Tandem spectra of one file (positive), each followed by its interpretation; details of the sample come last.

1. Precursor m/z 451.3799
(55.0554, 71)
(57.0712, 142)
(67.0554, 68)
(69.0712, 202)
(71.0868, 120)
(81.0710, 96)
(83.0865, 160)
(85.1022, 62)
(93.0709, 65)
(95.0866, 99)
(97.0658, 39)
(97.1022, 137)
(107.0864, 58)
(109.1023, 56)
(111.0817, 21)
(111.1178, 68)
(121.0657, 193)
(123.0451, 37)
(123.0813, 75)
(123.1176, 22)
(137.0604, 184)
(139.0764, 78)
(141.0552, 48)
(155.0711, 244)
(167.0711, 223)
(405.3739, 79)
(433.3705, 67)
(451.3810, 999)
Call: Ion formula C28H51O4+; adduct and structure open. (p = 0.99). It comes off at 6.8 min.

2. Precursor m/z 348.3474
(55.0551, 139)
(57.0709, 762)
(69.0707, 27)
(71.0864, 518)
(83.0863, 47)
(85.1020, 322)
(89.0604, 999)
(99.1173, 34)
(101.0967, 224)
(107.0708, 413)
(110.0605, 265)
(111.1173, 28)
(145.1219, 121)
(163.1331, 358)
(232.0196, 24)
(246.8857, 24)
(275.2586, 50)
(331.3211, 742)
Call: Fragment formulas: 331.3211 C20H43O3+, 107.0708 C4H11O3+, 71.0864 C5H11+, 57.0709 C4H9+. Likely formula C20H42O3 ([M+NH4]+, ion C20H46NO3+). (p = 0.98). It comes off at 6.9 min.
Chance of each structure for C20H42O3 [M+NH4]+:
0.44 1-[2-(2-butoxyethoxy)ethoxy]dodecane, CCCCCCCCCCCCOCCOCCOCCCC
0.56 something else

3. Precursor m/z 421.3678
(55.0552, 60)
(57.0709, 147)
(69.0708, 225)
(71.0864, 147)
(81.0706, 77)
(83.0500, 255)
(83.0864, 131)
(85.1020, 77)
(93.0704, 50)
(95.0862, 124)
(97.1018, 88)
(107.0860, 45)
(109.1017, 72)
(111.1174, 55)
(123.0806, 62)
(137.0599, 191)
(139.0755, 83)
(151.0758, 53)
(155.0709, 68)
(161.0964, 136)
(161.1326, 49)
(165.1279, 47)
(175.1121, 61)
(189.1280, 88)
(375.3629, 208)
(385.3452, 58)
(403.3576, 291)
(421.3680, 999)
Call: Ion formula C27H49O3+; adduct and structure open. (p = 0.99). It comes off at 6.9 min.

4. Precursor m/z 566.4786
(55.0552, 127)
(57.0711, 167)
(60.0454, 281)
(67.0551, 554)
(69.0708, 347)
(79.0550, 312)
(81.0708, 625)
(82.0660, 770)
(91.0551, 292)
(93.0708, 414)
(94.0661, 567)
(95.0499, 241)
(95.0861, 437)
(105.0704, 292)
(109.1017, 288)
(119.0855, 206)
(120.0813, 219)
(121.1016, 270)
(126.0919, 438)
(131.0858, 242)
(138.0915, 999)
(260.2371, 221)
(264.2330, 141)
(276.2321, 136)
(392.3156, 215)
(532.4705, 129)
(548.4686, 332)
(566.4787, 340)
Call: Assigned ions: 138.0915 C8H12NO+, 82.0660 C5H8N+, 81.0708 C6H9+. Tentative composition C34H64NO5+. (p = 0.81). It comes off at 7.0 min.

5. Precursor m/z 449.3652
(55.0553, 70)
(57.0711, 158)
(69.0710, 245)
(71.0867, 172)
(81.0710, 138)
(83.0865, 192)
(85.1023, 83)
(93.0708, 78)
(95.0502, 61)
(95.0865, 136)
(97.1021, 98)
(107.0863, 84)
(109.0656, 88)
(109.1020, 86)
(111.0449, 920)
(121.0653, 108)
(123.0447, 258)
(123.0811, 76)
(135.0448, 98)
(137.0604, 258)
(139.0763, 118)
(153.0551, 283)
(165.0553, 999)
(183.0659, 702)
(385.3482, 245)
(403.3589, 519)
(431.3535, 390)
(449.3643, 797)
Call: Ion formula C28H49O4+; adduct and structure open. (p = 0.94). It comes off at 7.0 min.

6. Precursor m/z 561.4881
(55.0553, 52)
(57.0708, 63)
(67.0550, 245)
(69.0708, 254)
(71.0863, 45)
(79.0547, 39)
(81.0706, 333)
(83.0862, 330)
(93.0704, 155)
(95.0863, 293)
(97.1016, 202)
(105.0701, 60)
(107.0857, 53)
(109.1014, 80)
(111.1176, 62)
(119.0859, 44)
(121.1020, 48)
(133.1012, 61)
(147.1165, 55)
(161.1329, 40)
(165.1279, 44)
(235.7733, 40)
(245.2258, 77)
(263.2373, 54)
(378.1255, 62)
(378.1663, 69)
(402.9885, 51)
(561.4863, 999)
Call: Main product ions: 95.0863 C7H11+, 83.0862 C6H11+, 81.0706 C6H9+. Ion formula C36H65O4+; adduct and structure open. (p = 1.00). It comes off at 7.0 min.

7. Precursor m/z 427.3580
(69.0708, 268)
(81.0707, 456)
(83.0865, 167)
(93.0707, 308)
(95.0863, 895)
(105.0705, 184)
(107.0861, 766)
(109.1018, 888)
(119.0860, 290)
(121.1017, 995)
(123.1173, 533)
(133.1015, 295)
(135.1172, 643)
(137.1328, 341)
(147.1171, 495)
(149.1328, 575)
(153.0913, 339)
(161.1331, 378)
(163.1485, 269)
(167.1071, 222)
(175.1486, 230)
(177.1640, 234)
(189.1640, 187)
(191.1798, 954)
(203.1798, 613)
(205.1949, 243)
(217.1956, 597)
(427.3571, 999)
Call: Assigned ions: 191.1798 C14H23+, 95.0863 C7H11+. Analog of 17(21)-Hopen-6-one (CC(C)C1=C2CCC3(C)C(CCC4C5(C)CCCC(C)(C)C5C(=O)CC43C)C2(C)CC1); mass difference +1.9793, +O -CH2. That gives C29H46O2 ([M+H]+). It comes off at 7.0 min.

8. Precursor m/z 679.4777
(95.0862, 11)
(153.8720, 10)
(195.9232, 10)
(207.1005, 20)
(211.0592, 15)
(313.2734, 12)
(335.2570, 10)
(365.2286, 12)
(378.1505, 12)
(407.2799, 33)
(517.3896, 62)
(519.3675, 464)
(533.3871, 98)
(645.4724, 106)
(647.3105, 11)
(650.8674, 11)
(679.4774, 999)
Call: Assigned ions: 519.3675 C29H52NaO6+, 517.3896 C30H54NaO5+, 207.1005 C10H16NaO3+. Likely formula C37H68O9 ([M+Na]+, ion C37H68NaO9+). (p = 0.97). It comes off at 7.1 min.

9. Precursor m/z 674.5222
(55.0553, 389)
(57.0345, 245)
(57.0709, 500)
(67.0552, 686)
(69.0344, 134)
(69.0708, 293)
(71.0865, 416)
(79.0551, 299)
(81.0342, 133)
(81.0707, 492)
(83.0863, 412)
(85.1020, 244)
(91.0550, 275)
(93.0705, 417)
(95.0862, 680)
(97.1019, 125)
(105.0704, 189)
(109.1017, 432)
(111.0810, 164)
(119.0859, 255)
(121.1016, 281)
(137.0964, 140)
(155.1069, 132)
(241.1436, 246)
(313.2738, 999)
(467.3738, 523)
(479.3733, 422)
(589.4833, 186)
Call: Likely formula C37H68O9 ([M+NH4]+, ion C37H72NO9+). Another ion of the same compound would help confirm this. (p = 0.91). It comes off at 7.1 min.

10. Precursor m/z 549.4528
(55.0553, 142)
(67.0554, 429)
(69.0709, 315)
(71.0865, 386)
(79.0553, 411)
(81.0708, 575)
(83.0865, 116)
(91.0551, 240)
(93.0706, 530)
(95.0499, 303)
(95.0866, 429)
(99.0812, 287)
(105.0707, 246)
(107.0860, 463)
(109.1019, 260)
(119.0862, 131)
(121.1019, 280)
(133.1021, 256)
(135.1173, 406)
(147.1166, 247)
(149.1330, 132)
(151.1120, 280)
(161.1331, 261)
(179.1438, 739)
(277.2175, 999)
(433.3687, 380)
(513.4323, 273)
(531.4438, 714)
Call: Tentative composition C34H61O5+. (p = 0.80). It comes off at 7.2 min.

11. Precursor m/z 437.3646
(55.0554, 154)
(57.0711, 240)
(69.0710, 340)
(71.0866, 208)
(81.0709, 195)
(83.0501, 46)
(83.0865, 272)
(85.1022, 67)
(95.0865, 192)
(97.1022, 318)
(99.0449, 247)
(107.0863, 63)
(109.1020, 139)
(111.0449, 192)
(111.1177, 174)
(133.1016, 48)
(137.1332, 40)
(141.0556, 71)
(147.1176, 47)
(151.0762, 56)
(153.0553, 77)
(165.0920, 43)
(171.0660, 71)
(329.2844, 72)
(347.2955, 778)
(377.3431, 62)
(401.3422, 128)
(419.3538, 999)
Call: Ion formula C27H49O4+; adduct and structure open. (p = 1.00). It comes off at 7.2 min.

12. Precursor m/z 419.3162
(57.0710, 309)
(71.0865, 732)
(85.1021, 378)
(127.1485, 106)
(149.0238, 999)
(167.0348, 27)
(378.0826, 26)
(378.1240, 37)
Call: Fragments: 149.0238 C8H5O3+, 85.1021 C6H13+, 71.0865 C5H11+, 57.0710 C4H9+. C26H43O4+ fits the precursor and fragments; [M+H]+ of C26H42O4. Structure not assigned. It comes off at 7.2 min.

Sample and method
Source: Bruguiera cylindrica
Acquired on: Q Exactive
Sample metadata: method: Q Exactive, reverse phase C18, ESI positive; extract: ethyl acetate (100%); material: leaves
Project: sdiv ecometabolomics toydataset
Tags: ecometabolomics
